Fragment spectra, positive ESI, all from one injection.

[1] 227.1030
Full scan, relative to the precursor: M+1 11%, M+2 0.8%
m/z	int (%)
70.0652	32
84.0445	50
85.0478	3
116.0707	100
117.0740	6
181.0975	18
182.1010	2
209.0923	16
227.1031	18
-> [M+H]+, C10H14N2O4, O=C1CCC(C(=O)N2CCCC2C(=O)O)N1, PyroGlu-Pro [level 2]. Elutes at 219 s. Energy setting: 35.
Annotated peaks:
  227.1031 = C10H15N2O4+ (precursor)
  209.0923 = C10H13N2O3+ loss of H2O
  181.0975 = C9H13N2O2+ loss of CH2O2
  116.0707 = C5H10NO2+
  84.0445 = C4H6NO+ from *C1CCC(=O)N1
  70.0652 = C4H8N+ pyrrolinium (proline/pyrrolidine immonium)

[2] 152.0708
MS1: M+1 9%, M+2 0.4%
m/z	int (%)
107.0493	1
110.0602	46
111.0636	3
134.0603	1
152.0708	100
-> The ion is C8H10NO2+. May be an in-source fragment. Estimated probability 1.00. Elutes at 226 s. Energy setting: 35.
Annotated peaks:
  152.0708 = C8H10NO2+ (precursor)
  110.0602 = C6H8NO+ loss of C2H2O

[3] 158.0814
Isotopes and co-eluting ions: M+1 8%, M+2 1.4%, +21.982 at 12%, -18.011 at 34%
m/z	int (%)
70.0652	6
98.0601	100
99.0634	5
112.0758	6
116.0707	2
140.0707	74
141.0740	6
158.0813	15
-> The ion is C7H12NO3+. Estimated probability 1.00. Elutes at 197 s. Energy setting: 35.
Annotated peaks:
  158.0813 = C7H12NO3+ (precursor)
  140.0707 = C7H10NO2+ loss of H2O
  112.0758 = C6H10NO+ loss of CH2O2
  98.0601 = C5H8NO+ loss of C2H4O2
  70.0652 = C4H8N+ loss of C3H4O3

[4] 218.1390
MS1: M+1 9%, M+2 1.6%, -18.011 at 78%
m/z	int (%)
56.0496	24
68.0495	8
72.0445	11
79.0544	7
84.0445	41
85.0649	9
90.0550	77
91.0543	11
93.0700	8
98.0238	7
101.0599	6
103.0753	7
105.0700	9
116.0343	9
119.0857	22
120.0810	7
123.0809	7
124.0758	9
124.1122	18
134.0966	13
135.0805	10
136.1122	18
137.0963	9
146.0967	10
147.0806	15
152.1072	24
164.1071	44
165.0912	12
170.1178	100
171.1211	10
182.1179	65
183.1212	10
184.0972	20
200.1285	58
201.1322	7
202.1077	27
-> The ion is C10H20NO4+. Estimated probability 1.00. Elutes at 223 s. Energy setting: 35.
Annotated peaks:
  202.1077 = C9H16NO4+ loss of CH4
  200.1285 = C10H18NO3+ loss of H2O
  184.0972 = C9H14NO3+ loss of CH6O
  182.1179 = C10H16NO2+ loss of 2 H2O
  170.1178 = C9H16NO2+ loss of CH4O2
  165.0912 = C10H13O2+ loss of 2 H2O + NH3
  164.1071 = C10H14NO+ loss of 3 H2O
  152.1072 = C9H14NO+ loss of CH6O3
  147.0806 = C10H11O+ loss of H9NO3
  146.0967 = C10H12N+ loss of H8O4
  137.0963 = C9H13O+ loss of CH7NO3
  136.1122 = C9H14N+ loss of CH6O4
  135.0805 = C9H11O+ loss of CH9NO3
  134.0966 = C9H12N+ loss of CH8O4
  124.1122 = C8H14N+ loss of C2H6O4
  124.0758 = C7H10NO+ loss of C3H10O3
  123.0809 = C8H11O+ loss of C2H9NO3
  120.0810 = C8H10N+ loss of C2H10O4
  119.0857 = C9H11+ loss of CH9NO4
  116.0343 = C4H6NO3+
  105.0700 = C8H9+
  103.0753 = C5H11O2+
  101.0599 = C5H9O2+
  98.0238 = C4H4NO2+
  93.0700 = C7H9+
  91.0543 = C7H7+
  90.0550 = C3H8NO2+
  85.0649 = C5H9O+
  84.0445 = C4H6NO+
  79.0544 = C6H7+
  72.0445 = C3H6NO+
  68.0495 = C4H6N+
  56.0496 = C3H6N+

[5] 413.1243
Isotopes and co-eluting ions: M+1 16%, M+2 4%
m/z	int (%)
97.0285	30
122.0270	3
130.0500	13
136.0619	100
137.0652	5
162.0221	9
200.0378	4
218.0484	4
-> Likely formula C15H20N6O6S ([M+H]+, ion C15H21N6O6S+). Estimated probability 0.99. Elutes at 218 s. Energy setting: 35.
Structure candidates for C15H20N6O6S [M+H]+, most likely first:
  CC(=O)NC(CSCC1OC(n2cnc3c(N)ncnc32)C(O)C1O)C(=O)O (in silico): 0.22
  none of these: 0.78
Annotated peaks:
  218.0484 = C8H12NO4S+
  162.0221 = C5H8NO3S+
  136.0619 = C5H6N5+
  130.0500 = C5H8NO3+
  97.0285 = C5H5O2+

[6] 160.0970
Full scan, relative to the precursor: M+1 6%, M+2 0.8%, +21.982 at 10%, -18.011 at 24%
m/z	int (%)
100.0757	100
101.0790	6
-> Likely formula C7H13NO3 ([M+H]+, ion C7H14NO3+). Estimated probability 0.99. Elutes at 200 s. Energy setting: 35.
Structure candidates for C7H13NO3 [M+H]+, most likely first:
  C2:0 N-Acyl 5-aminovaleric acid, CC(=O)NCCCCC(=O)O: 0.36
  none of these: 0.64
Annotated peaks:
  100.0757 = C5H10NO+ loss of C2H4O2

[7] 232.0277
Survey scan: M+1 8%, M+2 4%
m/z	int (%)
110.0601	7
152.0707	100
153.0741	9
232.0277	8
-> [M+H]+ of C8H9NO5S: Paracetamol sulfate, CC(=O)Nc1ccc(OS(=O)(=O)O)cc1. Estimated probability 0.91. Elutes at 206 s. Energy setting: 35.
Structure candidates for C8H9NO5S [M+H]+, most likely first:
  Paracetamol sulfate, CC(=O)Nc1ccc(OS(=O)(=O)O)cc1: 0.91
  none of these: 0.09
Annotated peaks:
  232.0277 = C8H10NO5S+ (precursor)
  152.0707 = C8H10NO2+ from *Oc1ccc(NC(C)=O)cc1
  110.0601 = C6H8NO+

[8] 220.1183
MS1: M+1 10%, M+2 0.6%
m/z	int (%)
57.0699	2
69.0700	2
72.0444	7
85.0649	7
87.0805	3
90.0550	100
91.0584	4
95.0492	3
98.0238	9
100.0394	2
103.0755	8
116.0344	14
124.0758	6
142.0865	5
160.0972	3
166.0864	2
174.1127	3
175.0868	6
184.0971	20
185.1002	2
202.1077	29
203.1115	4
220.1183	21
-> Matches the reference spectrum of pantothenic acid. Formula C9H17NO5, ion [M+H]+, structure CC(C)(CO)C(O)C(=O)NCCC(=O)O. Stereochemistry is not determined. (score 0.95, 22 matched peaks). Elutes at 223 s. Energy setting: 35.
Annotated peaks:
  220.1183 = C9H18NO5+ (precursor)
  202.1077 = C9H16NO4+ loss of H2O
  184.0971 = C9H14NO3+ loss of 2 H2O
  174.1127 = C8H16NO3+ loss of CH2O2
  166.0864 = C9H12NO2+ loss of 3 H2O
  160.0972 = C7H14NO3+ from *CNC(=O)C(O)C(C)(C)CO
  142.0865 = C7H12NO2+ loss of C2H6O3
  124.0758 = C7H10NO+ loss of C2H8O4
  116.0344 = C4H6NO3+ from *C(=O)NCCC(=O)O
  103.0755 = C5H11O2+ from *C(O)C(C)(C)CO
  100.0394 = C4H6NO2+
  98.0238 = C4H4NO2+
  95.0492 = C6H7O+
  90.0550 = C3H8NO2+
  87.0805 = C5H11O+
  85.0649 = C5H9O+
  72.0444 = C3H6NO+
  69.0700 = C5H9+
  57.0699 = C4H9+

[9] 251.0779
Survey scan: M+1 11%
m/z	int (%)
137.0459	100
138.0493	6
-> The ion is C10H11N4O4+. Estimated probability 0.98. Elutes at 219 s. Energy setting: 35.
Structure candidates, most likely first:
  Inosine, O=c1nc[nH]c2c1ncn2C1OC(CO)C(O)C1O as [M+H-H2O]+: 0.30
  O=c1[nH]cnc2c1ncn2C1OC(CO)=CC1O as [M+H]+: 0.07
  none of these: 0.63
Annotated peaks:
  137.0459 = C5H5N4O+

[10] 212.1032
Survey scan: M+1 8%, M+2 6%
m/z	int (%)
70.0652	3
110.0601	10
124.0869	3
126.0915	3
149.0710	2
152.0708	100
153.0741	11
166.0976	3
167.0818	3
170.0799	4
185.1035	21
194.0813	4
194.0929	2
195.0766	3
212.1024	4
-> The ion is C9H14N3O3+. Estimated probability 1.00. Elutes at 210 s. Energy setting: 35.
Annotated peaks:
  212.1024 = C9H14N3O3+ (precursor)
  152.0708 = C8H10NO2+ loss of CH4N2O
  110.0601 = C6H8NO+

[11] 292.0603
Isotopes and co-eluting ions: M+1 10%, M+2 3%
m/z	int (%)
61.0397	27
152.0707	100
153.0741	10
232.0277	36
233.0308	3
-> Best ion formula, uncertain: C9H14N3O6S+. Estimated probability 0.85. Elutes at 208 s. Energy setting: 35.
Annotated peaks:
  232.0277 = C8H10NO5S+ loss of CH4N2O
  152.0707 = C8H10NO2+

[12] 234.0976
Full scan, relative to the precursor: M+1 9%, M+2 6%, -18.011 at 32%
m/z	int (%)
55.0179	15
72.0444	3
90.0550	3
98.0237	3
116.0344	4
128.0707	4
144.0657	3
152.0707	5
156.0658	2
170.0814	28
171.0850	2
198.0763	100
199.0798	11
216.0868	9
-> Likely formula C9H15NO6 ([M+H]+, ion C9H16NO6+). Likely class: Carboxylic acids and derivatives. Estimated probability 0.99. Elutes at 223 s. Energy setting: 35.
Structure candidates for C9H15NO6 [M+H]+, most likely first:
  CC(C)(C(=O)O)C(O)C(=O)NCCC(=O)O: 0.50
  none of these: 0.50
Annotated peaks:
  216.0868 = C9H14NO5+ loss of H2O
  198.0763 = C9H12NO4+ loss of 2 H2O
  170.0814 = C8H12NO3+ loss of CH2O2 + H2O
  152.0707 = C8H10NO2+ loss of CH6O4
  116.0344 = C4H6NO3+
  55.0179 = C3H3O+

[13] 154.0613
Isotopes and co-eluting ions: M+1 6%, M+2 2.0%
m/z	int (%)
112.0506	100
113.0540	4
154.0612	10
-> Likely formula C6H7N3O2 ([M+H]+, ion C6H8N3O2+). Likely class: Organonitrogen compounds. Estimated probability 0.99. Elutes at 211 s. Energy setting: 35.
Structure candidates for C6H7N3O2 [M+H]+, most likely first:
  N-(2-oxo-1H-pyrimidin-6-yl)acetamide, CC(=O)Nc1ccnc(=O)[nH]1: 0.16
  none of these: 0.84
Annotated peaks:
  154.0612 = C6H8N3O2+ (precursor)
  112.0506 = C4H6N3O+ loss of C2H2O

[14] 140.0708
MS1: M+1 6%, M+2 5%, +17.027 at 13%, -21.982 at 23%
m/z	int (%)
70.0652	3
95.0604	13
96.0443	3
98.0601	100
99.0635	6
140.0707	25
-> The ion is C7H10NO2+. Estimated probability 0.96. Elutes at 198 s. Energy setting: 35.
Structure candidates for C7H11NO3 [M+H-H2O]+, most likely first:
  2-oxo-1-pyrrolidinepropionate, O=C(O)CCN1CCCC1=O: 0.44
  none of these: 0.56
Annotated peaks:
  140.0707 = C7H10NO2+ (precursor)
  98.0601 = C5H8NO+ loss of C2H2O

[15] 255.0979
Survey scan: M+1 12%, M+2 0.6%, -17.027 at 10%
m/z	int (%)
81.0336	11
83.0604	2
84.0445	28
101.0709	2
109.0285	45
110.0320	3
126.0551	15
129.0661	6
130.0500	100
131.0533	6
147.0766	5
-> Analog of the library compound (CC=CC=CC(=O)NC(CCC(N)=O)C(=O)O); mass difference +13.9793, +O -H2. Ion C11H15N2O5+, neutral C11H14N2O5. Probably CH2 oxidized to a carbonyl; the site is not known. The scaffold is a hypothesis. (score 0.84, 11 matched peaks). Elutes at 221 s. Energy setting: 35.
Annotated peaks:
  147.0766 = C5H11N2O3+
  130.0500 = C5H8NO3+
  129.0661 = C5H9N2O2+
  126.0551 = C6H8NO2+
  109.0285 = C6H5O2+
  101.0709 = C4H9N2O+
  84.0445 = C4H6NO+
  83.0604 = C4H7N2+
  81.0336 = C5H5O+

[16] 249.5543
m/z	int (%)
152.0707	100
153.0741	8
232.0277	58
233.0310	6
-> Unassigned. Elutes at 209 s. Energy setting: 35.

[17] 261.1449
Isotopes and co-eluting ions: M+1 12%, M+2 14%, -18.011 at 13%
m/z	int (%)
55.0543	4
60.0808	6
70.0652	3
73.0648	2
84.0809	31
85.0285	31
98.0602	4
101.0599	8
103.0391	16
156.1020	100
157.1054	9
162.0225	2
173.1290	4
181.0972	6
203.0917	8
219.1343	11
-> Likely formula C11H20N2O5 ([M+H]+, ion C11H21N2O5+). Estimated probability 0.98. Elutes at 217 s. Energy setting: 35.
Structure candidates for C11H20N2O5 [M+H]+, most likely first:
  CC(=O)NC(CCCCNC(C)C(=O)O)C(=O)O: 0.07
  CC(=O)NC(CCCCNC(=O)C(C)O)C(=O)O (in silico): 0.03
  none of these: 0.90
Annotated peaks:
  219.1343 = C9H19N2O4+ loss of C2H2O
  203.0917 = C9H15O5+ loss of C2H6N2
  181.0972 = C9H13N2O2+ loss of C2H8O3
  156.1020 = C8H14NO2+
  103.0391 = C4H7O3+
  101.0599 = C5H9O2+
  85.0285 = C4H5O2+
  84.0809 = C5H10N+
  60.0808 = C3H10N+
  55.0543 = C4H7+

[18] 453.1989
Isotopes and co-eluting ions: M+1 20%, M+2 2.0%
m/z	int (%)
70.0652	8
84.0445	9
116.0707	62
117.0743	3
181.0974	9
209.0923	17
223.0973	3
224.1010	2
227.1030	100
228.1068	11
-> The ion is C20H29N4O8+. Estimated probability 0.93. Elutes at 221 s. Energy setting: 35.
Annotated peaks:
  227.1030 = C10H15N2O4+
  209.0923 = C10H13N2O3+
  181.0974 = C9H13N2O2+
  116.0707 = C5H10NO2+
  84.0445 = C4H6NO+
  70.0652 = C4H8N+

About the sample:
Acquired on: Thermo Orbitrap Exploris 480
Run type: pooled QC
Run details: material: Urine; chromatography: Reversed phase; ACQUITY UPLC HSS C18 (100 x 2.1mm,1.8um); sample source: Solvent Mixture
Dataset: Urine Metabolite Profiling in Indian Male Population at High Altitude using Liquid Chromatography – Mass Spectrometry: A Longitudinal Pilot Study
